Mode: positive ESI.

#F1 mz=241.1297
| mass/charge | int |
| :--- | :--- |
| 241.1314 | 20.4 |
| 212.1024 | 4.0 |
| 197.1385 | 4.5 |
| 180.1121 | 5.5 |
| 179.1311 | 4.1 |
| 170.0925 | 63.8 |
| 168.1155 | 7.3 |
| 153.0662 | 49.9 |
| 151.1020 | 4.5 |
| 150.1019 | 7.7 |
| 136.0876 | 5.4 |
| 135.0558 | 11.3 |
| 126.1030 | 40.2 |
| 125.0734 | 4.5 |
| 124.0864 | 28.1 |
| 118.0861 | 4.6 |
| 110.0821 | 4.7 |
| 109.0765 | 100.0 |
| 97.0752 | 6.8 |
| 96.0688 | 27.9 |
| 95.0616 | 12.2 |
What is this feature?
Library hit: Anserine; C10H16N4O3; [M+H]+; Cn1cncc1CC(N=C(O)CCN)C(=O)O. Class: Peptidomimetics. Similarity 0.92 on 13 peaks. It comes off at 0.3 min.
Annotated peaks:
- 241.1314: C10H17N4O3+ precursor
- 212.1024: C9H14N3O3+ loss of CH3N
- 180.1121: C9H14N3O+ loss of CH3NO2
- 170.0925: C7H12N3O2+ loss of C3H5NO
- 153.0662: C7H9N2O2+ from *C(Cc1cncn1C)C(=O)O
- 150.1019: C8H12N3+ loss of C2H5NO3
- 135.0558: C7H7N2O+
- 126.1030: C6H12N3+
- 124.0864: C6H10N3+
- 109.0765: C6H9N2+
- 97.0752: C5H9N2+ from *Cc1cncn1C

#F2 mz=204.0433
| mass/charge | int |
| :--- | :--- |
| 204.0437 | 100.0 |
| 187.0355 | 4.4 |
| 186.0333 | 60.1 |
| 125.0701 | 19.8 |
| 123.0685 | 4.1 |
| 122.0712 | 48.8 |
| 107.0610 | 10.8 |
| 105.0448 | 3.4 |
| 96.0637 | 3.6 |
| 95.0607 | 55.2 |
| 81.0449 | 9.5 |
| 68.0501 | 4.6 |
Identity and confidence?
Likely formula C6H9N3O3S ([M+H]+, ion C6H10N3O3S+). It comes off at 3.0 min.
Annotated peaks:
- 204.0437: C6H10N3O3S+ precursor
- 186.0333: C6H8N3O2S+ loss of H2O
- 125.0701: C6H9N2O+ loss of HNO2S
- 122.0712: C6H8N3+ loss of H2O3S
- 107.0610: C6H7N2+ loss of H3NO3S
- 105.0448: C6H5N2+ loss of H5NO3S
- 95.0607: C5H7N2+
- 81.0449: C4H5N2+
- 68.0501: C4H6N+

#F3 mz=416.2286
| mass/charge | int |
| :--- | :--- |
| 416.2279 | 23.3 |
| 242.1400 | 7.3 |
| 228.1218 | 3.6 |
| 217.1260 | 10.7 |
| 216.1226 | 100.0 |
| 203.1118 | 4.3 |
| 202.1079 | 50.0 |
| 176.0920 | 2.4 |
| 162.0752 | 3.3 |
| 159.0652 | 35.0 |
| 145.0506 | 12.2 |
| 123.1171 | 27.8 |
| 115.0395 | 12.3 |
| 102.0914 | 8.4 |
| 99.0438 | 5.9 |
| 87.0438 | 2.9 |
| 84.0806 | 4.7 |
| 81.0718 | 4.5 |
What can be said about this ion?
Likely formula C20H33NO8 ([M+H]+, ion C20H34NO8+). It comes off at 3.4 min.
Structure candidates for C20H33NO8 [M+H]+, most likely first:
- 0.17 COC(=O)CCC(=O)OCCN1C(C)(C)CC(OC(=O)CCC(=O)O)CC1(C)C (in silico)
- 0.83 other
Annotated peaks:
- 416.2279: C20H34NO8+ precursor
- 216.1226: C10H18NO4+
- 202.1079: C9H16NO4+
- 159.0652: C7H11O4+
- 123.1171: C9H15+
- 115.0395: C5H7O3+
- 102.0914: C5H12NO+
- 99.0438: C5H7O2+
- 84.0806: C5H10N+

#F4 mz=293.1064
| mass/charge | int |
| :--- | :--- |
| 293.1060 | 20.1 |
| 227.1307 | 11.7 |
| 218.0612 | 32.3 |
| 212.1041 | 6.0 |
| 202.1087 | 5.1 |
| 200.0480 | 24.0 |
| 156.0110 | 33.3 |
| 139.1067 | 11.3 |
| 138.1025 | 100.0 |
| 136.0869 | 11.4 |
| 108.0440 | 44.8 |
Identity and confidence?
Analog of Sulfisomidine (Cc1cc(NS(=O)(=O)c2ccc(N)cc2)nc(C)n1); mass difference +14.0157, +CH2. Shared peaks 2, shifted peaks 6. Formula C13H16N4O2S, [M+H]+. Reads as one more CH2 (methylated form or homolog). The scaffold is a hypothesis. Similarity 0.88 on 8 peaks. It comes off at 3.9 min.
Annotated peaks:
- 293.1060: C13H17N4O2S+ precursor
- 218.0612: C10H10N4S+•
- 200.0480: C7H10N3O2S+ loss of C6H7N
- 156.0110: C6H6NO2S+
- 138.1025: C7H12N3+
- 136.0869: C7H10N3+
- 108.0440: C6H6NO+

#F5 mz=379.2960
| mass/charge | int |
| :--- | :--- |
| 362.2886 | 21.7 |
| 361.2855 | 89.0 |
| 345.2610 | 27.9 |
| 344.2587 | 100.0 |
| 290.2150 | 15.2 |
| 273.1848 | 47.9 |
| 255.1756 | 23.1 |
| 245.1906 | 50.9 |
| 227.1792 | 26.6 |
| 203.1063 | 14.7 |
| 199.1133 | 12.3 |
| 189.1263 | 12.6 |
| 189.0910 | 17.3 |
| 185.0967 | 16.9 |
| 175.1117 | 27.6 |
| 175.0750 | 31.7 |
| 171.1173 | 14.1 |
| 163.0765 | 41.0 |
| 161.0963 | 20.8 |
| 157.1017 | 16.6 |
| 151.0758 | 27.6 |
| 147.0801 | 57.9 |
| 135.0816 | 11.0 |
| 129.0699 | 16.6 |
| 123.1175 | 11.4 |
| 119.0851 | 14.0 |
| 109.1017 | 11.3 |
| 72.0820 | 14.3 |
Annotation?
Tentative composition C22H39N2O3+. It comes off at 5.4 min.
Annotated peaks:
- 361.2855: C22H37N2O2+ loss of H2O
- 344.2587: C22H34NO2+ loss of H2O + NH3
- 245.1906: C17H25O+
- 203.1063: C13H15O2+
- 189.0910: C12H13O2+
- 185.0967: C13H13O+
- 175.1117: C12H15O+
- 175.0750: C11H11O2+
- 171.1173: C13H15+
- 161.0963: C11H13O+
- 157.1017: C12H13+
- 151.0758: C9H11O2+
- 147.0801: C10H11O+
- 129.0699: C10H9+
- 123.1175: C9H15+
- 119.0851: C9H11+
- 109.1017: C8H13+

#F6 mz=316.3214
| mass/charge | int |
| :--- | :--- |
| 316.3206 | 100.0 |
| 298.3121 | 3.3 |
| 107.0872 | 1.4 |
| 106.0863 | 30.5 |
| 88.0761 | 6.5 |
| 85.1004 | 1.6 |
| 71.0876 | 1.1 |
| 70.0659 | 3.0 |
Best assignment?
The ion is C19H42NO2+. It comes off at 6.7 min.
Annotated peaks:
- 316.3206: C19H42NO2+ precursor
- 85.1004: C6H13+

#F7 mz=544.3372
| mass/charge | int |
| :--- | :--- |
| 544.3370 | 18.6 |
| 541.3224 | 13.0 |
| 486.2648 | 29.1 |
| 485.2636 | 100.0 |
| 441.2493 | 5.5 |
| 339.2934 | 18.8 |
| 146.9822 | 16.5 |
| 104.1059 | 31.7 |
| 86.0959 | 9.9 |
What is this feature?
Likely formula C26H52NO7P ([M+Na]+, ion C26H52NNaO7P+). Likely class: Glycerophospholipids. It comes off at 7.2 min.
Annotated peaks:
- 544.3370: C26H52NNaO7P+ precursor
- 485.2636: C23H43NaO7P+ loss of C3H9N
- 339.2934: C24H37N+•
- 146.9822: C2H5NaO4P+
- 86.0959: C5H12N+

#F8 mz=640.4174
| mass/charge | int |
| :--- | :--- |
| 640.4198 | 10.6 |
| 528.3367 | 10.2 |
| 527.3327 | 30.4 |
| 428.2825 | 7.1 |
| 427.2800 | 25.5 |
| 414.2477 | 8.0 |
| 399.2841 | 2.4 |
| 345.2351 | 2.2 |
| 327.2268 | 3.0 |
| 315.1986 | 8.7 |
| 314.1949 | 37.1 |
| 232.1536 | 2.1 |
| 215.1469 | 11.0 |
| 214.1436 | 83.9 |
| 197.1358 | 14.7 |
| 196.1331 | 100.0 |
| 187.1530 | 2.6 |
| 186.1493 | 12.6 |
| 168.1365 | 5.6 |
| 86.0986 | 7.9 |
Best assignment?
Neutral formula C33H57N3O9 ([M+H]+); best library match Enniatin B, SMILES C1(=O)OC(C(C)C)C(=O)N(C)C(C(C)C)C(=O)OC(C(C)C)C(=O)N(C)C(C(C)C)C(=O)OC(C(C)C)C(=O)N(C)C1C(C)C. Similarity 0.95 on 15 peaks. It comes off at 7.9 min.
Annotated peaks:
- 640.4198: C33H58N3O9+ precursor
- 527.3327: C27H47N2O8+
- 427.2800: C22H39N2O6+
- 414.2477: C21H36NO7+
- 399.2841: C21H39N2O5+
- 327.2268: C17H31N2O4+
- 314.1949: C16H28NO5+
- 232.1536: C11H22NO4+
- 214.1436: C11H20NO3+
- 196.1331: C11H18NO2+
- 186.1493: C10H20NO2+

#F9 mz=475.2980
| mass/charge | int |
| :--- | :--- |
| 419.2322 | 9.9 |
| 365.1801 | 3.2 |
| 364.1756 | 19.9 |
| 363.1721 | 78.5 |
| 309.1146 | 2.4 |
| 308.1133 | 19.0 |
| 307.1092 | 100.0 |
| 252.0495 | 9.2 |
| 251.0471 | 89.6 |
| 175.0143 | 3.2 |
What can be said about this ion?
Likely formula C28H43O4P ([M+H]+, ion C28H44O4P+). Likely class: Organic phosphoric acids and derivatives. It comes off at 8.2 min.
Structure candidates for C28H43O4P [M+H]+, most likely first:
- 0.30 bis(2,4-ditert-butylphenyl) hydrogen phosphate, CC(C)(C)c1ccc(OP(=O)(O)Oc2ccc(C(C)(C)C)cc2C(C)(C)C)c(C(C)(C)C)c1
- 0.07 bis(2,6-ditert-butylphenyl) hydrogen phosphate, CC(C)(C)c1cccc(C(C)(C)C)c1OP(=O)(O)Oc1c(C(C)(C)C)cccc1C(C)(C)C
- 0.04 CC(C)(C)CC(C)(C)c1ccc(OP(=O)(O)Oc2ccc(C(C)(C)CC(C)(C)C)cc2)cc1
- 0.03 bis(3,5-ditert-butylphenyl) hydrogen phosphate, CC(C)(C)c1cc(OP(=O)(O)Oc2cc(C(C)(C)C)cc(C(C)(C)C)c2)cc(C(C)(C)C)c1
- 0.56 other
Annotated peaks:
- 363.1721: C20H28O4P+
- 307.1092: C16H20O4P+
- 251.0471: C12H12O4P+

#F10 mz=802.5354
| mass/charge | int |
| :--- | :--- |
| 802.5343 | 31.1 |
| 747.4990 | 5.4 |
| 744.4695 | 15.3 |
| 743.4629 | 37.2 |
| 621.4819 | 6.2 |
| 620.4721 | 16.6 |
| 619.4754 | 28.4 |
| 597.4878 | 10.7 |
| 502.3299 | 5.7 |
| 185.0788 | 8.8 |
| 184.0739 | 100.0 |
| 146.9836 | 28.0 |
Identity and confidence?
The ion is C44H78NNaO8P+. It comes off at 8.4 min.
Annotated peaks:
- 802.5343: C44H78NNaO8P+ precursor
- 744.4695: C41H70NaO8P+•
- 743.4629: C41H69NaO8P+ loss of C3H9N
- 597.4878: C39H65O4+
- 502.3299: C26H49NO6P+
- 146.9836: C4H4O4P+

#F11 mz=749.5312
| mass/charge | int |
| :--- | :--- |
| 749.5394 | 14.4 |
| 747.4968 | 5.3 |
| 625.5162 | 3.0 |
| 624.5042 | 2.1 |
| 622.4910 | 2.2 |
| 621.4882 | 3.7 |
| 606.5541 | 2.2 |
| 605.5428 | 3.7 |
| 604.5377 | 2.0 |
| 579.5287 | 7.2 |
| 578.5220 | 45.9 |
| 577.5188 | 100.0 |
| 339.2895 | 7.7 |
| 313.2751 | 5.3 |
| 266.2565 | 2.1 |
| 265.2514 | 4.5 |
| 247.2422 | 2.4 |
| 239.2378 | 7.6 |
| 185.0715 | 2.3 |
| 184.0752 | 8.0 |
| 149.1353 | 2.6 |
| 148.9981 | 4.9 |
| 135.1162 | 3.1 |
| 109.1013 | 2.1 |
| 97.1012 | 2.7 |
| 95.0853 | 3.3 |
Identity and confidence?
Likely formula C40H77O10P ([M+H]+, ion C40H78O10P+). Likely class: Glycerophospholipids. It comes off at 9.2 min.
Annotated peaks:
- 749.5394: C40H78O10P+ precursor
- 577.5188: C37H69O4+
- 339.2895: C21H39O3+
- 239.2378: C16H31O+

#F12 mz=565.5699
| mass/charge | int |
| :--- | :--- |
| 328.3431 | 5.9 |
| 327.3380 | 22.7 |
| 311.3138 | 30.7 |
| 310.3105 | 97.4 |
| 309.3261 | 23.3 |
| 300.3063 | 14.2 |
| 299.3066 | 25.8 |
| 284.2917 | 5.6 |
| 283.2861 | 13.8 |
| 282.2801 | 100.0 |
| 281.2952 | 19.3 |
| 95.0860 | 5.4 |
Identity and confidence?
Likely formula C36H72N2O2 ([M+H]+, ion C36H73N2O2+). It comes off at 9.2 min.
Structure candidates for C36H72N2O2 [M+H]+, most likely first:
- 0.59 N-[2-(hexadecanoylamino)ethyl]octadecanamide, CCCCCCCCCCCCCCCCCC(=O)NCCNC(=O)CCCCCCCCCCCCCCC
- 0.41 other
Annotated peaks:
- 327.3380: C20H43N2O+
- 310.3105: C20H40NO+
- 309.3261: C20H41N2+
- 299.3066: C18H39N2O+
- 282.2801: C18H36NO+
- 281.2952: C18H37N2+
- 95.0860: C7H11+

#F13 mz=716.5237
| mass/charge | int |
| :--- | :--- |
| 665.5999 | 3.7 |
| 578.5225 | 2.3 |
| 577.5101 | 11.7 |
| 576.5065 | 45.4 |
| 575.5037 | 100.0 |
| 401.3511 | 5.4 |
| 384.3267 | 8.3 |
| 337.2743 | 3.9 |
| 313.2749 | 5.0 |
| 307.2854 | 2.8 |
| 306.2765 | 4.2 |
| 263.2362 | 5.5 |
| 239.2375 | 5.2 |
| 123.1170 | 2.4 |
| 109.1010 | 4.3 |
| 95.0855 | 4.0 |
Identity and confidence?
Lipid: PE 34:2 (C39H74NO8P, [M+H]+). It comes off at 9.6 min.
Annotated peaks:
- 575.5037: C37H67O4+
- 384.3267: C26H42NO+
- 313.2749: C19H37O3+
- 263.2362: C18H31O+
- 239.2375: C16H31O+
- 109.1010: C8H13+

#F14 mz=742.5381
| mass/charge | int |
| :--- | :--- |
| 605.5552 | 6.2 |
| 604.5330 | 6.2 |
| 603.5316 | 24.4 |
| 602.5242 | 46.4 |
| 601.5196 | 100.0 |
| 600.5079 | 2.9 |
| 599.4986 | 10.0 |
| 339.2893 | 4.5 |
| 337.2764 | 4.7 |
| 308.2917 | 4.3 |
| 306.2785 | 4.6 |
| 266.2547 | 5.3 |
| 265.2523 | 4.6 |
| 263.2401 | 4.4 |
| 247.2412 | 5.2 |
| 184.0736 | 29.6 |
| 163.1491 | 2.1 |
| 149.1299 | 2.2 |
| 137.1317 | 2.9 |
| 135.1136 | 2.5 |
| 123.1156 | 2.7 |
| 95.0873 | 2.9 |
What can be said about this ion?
The ion is C41H77NO8P+. Likely class: Glycerophospholipids. It comes off at 9.7 min.
Annotated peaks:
- 601.5196: C39H69O4+
- 339.2893: C21H39O3+
- 306.2785: C20H36NO+
- 265.2523: C18H33O+
- 247.2412: C18H31+
- 184.0736: C5H15NO4P+

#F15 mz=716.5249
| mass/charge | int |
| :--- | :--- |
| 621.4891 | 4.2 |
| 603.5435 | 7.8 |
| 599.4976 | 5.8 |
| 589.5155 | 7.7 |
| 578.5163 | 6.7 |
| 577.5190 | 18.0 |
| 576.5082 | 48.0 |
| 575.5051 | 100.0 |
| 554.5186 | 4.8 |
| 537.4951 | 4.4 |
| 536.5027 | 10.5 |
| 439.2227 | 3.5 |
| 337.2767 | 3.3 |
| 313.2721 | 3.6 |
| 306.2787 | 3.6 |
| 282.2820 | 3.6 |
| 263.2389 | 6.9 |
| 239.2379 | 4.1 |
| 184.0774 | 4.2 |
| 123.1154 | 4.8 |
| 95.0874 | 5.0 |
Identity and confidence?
Level 3: PE 34:2 | C39H74NO8P | [M+H]+. It comes off at 10.1 min.
Annotated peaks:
- 578.5163: C36H68NO4+
- 577.5190: C37H69O4+
- 575.5051: C37H67O4+
- 536.5027: C34H66NO3+
- 239.2379: C16H31O+

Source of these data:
Source given for the study: food metagenome
Acquired on: maXis
Material: pasta durum wheat fusilli
Method: C18 reverse phase UHPLC, maXis Impact HD, ESI positive, LC-MS/MS
Food source: plant
Extract: ethanol-water (19:1)
Project: GFOP - Food - Italy - Italy plate1
Repository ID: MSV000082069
